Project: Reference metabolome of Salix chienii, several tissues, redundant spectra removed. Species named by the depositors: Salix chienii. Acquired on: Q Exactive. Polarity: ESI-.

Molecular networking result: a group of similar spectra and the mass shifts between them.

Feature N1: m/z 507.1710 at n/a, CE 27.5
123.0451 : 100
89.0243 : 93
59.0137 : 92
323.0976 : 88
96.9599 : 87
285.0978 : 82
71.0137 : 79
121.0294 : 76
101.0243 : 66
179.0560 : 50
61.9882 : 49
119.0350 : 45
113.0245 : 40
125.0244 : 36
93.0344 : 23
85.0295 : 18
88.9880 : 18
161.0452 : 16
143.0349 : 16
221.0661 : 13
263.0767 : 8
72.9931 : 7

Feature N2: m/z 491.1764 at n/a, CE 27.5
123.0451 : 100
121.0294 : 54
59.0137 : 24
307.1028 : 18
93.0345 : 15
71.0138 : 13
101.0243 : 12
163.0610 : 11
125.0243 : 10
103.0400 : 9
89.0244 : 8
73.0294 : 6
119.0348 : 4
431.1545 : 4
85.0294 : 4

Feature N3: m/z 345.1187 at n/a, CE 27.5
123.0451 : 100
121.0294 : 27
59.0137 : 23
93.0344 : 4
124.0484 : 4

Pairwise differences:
N2 = N3 +C6H10O4 (146.0577)
N1 = N2 +O (15.9946)

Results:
N3: [M+CH3COO]- of Salicin (C13H18O7); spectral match. OCc1ccccc1OC1OC(CO)C(O)C(O)C1O Regioisomers cannot be ruled out by MS2. Belongs to Organic oxygen compounds > Organooxygen compounds.
N2: Fragment formulas: 123.0451 C7H7O2-, 121.0294 C7H5O2-. Ion formula C21H31O13-; adduct and structure open. Likely class: Organooxygen compounds.
N1: Best ion formula, uncertain: C21H31O14-.
